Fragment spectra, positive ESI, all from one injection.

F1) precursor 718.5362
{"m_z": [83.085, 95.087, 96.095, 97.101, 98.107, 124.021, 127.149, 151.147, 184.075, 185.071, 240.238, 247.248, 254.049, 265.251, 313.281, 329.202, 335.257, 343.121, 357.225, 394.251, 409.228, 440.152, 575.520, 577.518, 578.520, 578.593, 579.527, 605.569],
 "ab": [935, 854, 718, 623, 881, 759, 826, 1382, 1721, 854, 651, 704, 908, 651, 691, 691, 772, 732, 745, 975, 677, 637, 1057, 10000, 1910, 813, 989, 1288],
 "label": ["C6H11+", "C7H11+", "", "C7H13+", "", "", "C9H19+", "C11H19+", "", "", "", "", "", "C18H33O+", "", "", "C21H35O3+", "", "", "", "", "", "", "C37H69O4+ loss of C2H8NO4P", "", "", "", ""]}
Result: The ion is C39H77NO8P+. Likely class: Glycerophospholipids. Elutes at 7.3 min.

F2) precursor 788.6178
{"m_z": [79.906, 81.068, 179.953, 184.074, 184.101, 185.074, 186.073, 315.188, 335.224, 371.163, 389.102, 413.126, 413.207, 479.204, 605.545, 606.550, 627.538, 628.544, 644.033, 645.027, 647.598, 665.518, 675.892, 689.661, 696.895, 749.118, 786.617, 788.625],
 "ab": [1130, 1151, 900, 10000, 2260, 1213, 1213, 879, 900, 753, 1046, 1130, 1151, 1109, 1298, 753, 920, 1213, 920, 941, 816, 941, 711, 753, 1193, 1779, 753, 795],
 "label": ["", "", "", "", "", "", "", "", "", "", "", "", "C21H34O6P+", "", "", "", "C41H71O4+ loss of C3H16NO4P", "C37H75NO4P+ loss of C7H12O4", "", "", "C42H79O4+ loss of C2H8NO4P", "", "", "", "", "", "", "C44H87NO8P+ precursor"]}
Result: The ion is C44H87NO8P+. Elutes at 7.5 min.

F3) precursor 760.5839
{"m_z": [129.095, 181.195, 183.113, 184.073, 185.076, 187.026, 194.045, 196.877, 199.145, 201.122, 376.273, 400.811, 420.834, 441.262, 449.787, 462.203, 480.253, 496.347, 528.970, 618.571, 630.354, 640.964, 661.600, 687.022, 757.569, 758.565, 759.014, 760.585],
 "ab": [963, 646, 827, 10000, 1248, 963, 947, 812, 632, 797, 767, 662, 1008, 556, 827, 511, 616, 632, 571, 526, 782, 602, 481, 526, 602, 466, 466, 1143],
 "label": ["", "C13H25+", "C7H20O3P+", "", "", "", "C9H8NO4+", "", "", "", "", "", "", "C20H42O8P+", "", "", "", "", "", "", "", "", "", "", "", "", "", "C42H83NO8P+ precursor"]}
Result: phosphatidylcholine; PC 34:1; C42H82NO8P; [M+H]+. Sum composition; the individual chains are not resolved. Elutes at 7.2 min.

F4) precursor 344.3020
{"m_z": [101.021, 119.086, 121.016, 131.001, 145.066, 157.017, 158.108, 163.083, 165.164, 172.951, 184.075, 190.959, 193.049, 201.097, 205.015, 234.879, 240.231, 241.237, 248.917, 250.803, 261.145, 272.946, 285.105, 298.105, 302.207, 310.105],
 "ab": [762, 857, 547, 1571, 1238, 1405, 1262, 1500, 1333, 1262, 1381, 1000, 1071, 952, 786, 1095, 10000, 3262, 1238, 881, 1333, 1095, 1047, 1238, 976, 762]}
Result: No annotation. Elutes at 5.5 min.

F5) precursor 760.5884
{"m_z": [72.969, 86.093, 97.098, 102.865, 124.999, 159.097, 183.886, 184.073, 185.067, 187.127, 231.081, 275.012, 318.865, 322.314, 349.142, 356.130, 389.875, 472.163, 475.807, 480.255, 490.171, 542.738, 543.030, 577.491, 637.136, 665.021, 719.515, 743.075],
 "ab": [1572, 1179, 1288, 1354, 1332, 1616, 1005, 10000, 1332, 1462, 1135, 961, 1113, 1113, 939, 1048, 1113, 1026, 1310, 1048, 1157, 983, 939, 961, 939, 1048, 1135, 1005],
 "label": ["", "", "", "", "C2H6O4P+", "", "", "", "", "", "C17H11O+", "", "", "", "", "", "", "", "", "", "", "", "", "", "", "", "", ""]}
Result: Lipid: PC 34:1 (C42H82NO8P, [M+H]+). Elutes at 6.8 min.

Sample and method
Acquired on: maXis
Preparation in this study: Isolates cultured in artificial sputum medium in multiwell plates, extracted and analysed by LC-MS/MS on a maXis qTOF.
Run type: pooled QC
Study: CF Strains ASM Media
